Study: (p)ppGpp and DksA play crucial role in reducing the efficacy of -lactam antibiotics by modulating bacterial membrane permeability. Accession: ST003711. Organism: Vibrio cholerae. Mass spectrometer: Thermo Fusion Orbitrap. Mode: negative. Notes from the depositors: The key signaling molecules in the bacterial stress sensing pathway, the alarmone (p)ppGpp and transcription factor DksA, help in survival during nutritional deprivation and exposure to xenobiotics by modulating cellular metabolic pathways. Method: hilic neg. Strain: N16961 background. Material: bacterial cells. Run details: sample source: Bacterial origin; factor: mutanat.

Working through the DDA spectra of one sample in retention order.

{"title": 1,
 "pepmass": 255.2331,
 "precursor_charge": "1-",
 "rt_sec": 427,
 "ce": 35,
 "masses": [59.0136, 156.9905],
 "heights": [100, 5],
 "label": ["C2H3O2-", ""]}
Annotation: C16H31O2-; most likely C16H32O2 as [M-H]-. No structure assigned.
Candidates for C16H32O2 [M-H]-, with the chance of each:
Palmitic acid, CCCCCCCCCCCCCCCC(=O)O 0.30
Tetradecyl acetate, CCCCCCCCCCCCCCOC(C)=O 0.07
something else 0.63

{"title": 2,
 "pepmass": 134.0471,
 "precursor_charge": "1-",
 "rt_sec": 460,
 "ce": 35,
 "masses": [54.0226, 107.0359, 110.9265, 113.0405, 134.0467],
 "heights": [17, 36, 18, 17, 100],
 "label": ["", "C4H3N4- loss of HCN", "", "", "precursor"]}
Annotation: Composition C5H4N5-; not identified further.

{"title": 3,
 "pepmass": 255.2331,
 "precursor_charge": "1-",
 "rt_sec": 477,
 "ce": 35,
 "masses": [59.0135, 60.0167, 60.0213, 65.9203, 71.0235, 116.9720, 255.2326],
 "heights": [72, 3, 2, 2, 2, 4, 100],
 "label": ["C2H3O2-", "", "", "", "", "", "precursor"]}
Annotation: Composition C16H31O2-; not identified further.
Candidates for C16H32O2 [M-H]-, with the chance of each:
Tetradecyl acetate, CCCCCCCCCCCCCCOC(C)=O 0.14
tetradecan-2-yl acetate, CCCCCCCCCCCCC(C)OC(C)=O 0.06
tetradecan-6-yl acetate, CCCCCCCCC(CCCCC)OC(C)=O 0.04
tetradecan-7-yl acetate, CCCCCCCC(CCCCCC)OC(C)=O 0.04
something else 0.72

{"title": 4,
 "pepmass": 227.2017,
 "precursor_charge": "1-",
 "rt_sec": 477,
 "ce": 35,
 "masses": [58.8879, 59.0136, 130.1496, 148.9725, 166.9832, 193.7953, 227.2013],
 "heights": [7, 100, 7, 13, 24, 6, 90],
 "label": ["", "C2H3O2-", "", "", "", "", "precursor"]}
Annotation: Composition C14H27O2-; not identified further.

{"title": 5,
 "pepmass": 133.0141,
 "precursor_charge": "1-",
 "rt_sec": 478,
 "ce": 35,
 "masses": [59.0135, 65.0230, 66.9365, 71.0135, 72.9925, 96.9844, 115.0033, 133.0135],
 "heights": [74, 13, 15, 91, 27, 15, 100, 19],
 "label": ["C2H3O2- loss of C2H2O3", "", "", "C3H3O2- loss of CH2O3", "C2HO3- loss of C2H4O2", "", "C4H3O4- loss of H2O", "precursor"]}
Annotation: Composition C4H5O5-; not identified further.

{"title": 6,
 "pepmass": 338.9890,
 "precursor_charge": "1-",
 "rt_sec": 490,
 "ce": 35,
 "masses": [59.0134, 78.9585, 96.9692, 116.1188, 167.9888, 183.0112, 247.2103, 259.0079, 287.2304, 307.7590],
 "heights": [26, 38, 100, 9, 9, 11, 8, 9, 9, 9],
 "label": ["C2H3O2-", "O3P-", "H2O4P-", "", "", "", "", "", "", ""]}
Annotation: C6H13O12P2-; most likely C6H14O12P2 as [M-H]-. No structure assigned.
Candidates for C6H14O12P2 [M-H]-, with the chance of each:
1,6-di-O-phosphono-fructose, O=C(COP(=O)(O)O)C(O)C(O)C(O)COP(=O)(O)O 0.18
Fructose 2,6-bisphosphate, O=P(O)(O)OCC1OC(CO)(OP(=O)(O)O)C(O)C1O 0.10
Fosfructose, O=P(O)(O)OCC1OC(O)(COP(=O)(O)O)C(O)C1O 0.09
Glucose-1,6-diphosphate, O=P(O)(O)OCC1OC(OP(=O)(O)O)C(O)C(O)C1O 0.09
O=C(C(CO)OP(=O)(O)O)C(O)C(O)COP(=O)(O)O 0.06
something else 0.48

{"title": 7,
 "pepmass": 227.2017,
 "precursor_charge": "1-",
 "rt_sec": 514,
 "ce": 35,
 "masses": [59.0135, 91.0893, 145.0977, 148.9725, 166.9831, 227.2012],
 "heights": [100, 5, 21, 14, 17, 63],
 "label": ["C2H3O2-", "", "", "", "", "precursor"]}
Annotation: Composition C14H27O2-; not identified further.

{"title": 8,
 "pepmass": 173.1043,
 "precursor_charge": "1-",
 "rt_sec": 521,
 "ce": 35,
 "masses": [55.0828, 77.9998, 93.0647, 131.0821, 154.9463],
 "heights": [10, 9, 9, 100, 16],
 "label": ["", "", "", "C5H11N2O2- loss of CH2N2", ""]}
Annotation: C6H13N4O2-; most likely C6H14N4O2 as [M-H]-. No structure assigned.
Candidates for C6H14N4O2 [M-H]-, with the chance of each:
Arginine, NC(N)=NCCCC(N)C(=O)O 0.32
something else 0.68

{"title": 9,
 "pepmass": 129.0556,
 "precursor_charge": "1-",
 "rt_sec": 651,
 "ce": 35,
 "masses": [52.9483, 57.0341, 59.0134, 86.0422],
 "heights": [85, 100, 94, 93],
 "label": ["", "C3H5O- loss of C3H4O2", "C2H3O2- loss of C4H6O", ""]}
Annotation: Composition C6H9O3-; not identified further.

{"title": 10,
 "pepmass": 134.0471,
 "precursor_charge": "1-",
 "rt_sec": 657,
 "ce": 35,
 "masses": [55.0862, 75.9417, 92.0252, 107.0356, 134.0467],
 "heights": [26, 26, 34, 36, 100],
 "label": ["", "", "C4H2N3- loss of CH2N2", "C4H3N4- loss of HCN", "precursor"]}
Annotation: Composition C5H4N5-; not identified further.

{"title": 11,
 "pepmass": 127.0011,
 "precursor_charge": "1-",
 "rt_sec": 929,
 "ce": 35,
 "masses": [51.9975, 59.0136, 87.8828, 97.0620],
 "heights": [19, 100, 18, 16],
 "label": ["", "C2H3O2- loss of CHNaO2", "", ""]}
Annotation: Composition C3H4NaO4-; not identified further. This ion alone may not settle the call.

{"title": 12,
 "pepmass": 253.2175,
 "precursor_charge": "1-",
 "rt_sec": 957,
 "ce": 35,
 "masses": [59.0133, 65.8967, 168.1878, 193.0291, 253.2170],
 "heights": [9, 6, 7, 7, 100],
 "label": ["C2H3O2-", "", "", "", "precursor"]}
Annotation: Composition C16H29O2-; not identified further.
Candidates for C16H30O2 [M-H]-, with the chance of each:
11Z-Tetradecenyl acetate, CCC=CCCCCCCCCCCOC(C)=O 0.25
12-methyltridec-11-enyl acetate, CC(=O)OCCCCCCCCCCC=C(C)C 0.03
something else 0.72

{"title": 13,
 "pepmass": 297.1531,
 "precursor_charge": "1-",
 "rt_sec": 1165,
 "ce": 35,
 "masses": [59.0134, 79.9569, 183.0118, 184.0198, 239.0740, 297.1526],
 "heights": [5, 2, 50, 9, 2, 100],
 "label": ["C2H3O2-", "", "C8H7O3S-", "C8H8O3S-•", "", "precursor"]}
Annotation: C16H25O3S-; most likely C16H26O3S as [M-H]-. No structure assigned.
Candidates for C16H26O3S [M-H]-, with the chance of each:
4-decan-3-ylbenzenesulfonic acid, CCCCCCCC(CC)c1ccc(S(=O)(=O)O)cc1 0.04
C10-LAS, CCCCCCC(CCC)c1ccc(S(=O)(=O)O)cc1 0.04
4-decan-2-ylbenzenesulfonic acid, CCCCCCCCC(C)c1ccc(S(=O)(=O)O)cc1 0.03
something else 0.89

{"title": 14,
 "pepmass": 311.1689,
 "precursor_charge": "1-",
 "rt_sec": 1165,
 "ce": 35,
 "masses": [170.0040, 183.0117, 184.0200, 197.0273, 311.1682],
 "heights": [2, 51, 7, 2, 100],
 "label": ["", "C8H7O3S-", "C8H8O3S-•", "", "precursor"]}
Annotation: C17H27O3S-; most likely C17H28O3S as [M-H]-. No structure assigned.
Candidates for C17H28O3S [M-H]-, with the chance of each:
4-undecan-3-ylbenzenesulfonic acid, CCCCCCCCC(CC)c1ccc(S(=O)(=O)O)cc1 0.13
4-undecan-6-ylbenzenesulfonic acid, CCCCCC(CCCCC)c1ccc(S(=O)(=O)O)cc1 0.11
C11-LAS, CCCCCCC(CCCC)c1ccc(S(=O)(=O)O)cc1 0.07
4-undecan-2-ylbenzenesulfonic acid, CCCCCCCCCC(C)c1ccc(S(=O)(=O)O)cc1 0.07
something else 0.62

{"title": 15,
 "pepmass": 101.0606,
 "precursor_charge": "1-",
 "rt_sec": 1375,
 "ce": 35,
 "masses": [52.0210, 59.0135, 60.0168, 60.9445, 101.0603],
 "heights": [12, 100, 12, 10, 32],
 "label": ["", "C2H3O2- loss of C3H6", "", "", "precursor"]}
Annotation: Composition C5H9O2-; not identified further.
Candidates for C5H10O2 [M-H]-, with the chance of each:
Propyl acetate, CCCOC(C)=O 0.11
Isopropyl acetate, CC(=O)OC(C)C 0.11
Methyl butyrate, CCCC(=O)OC 0.05
something else 0.73
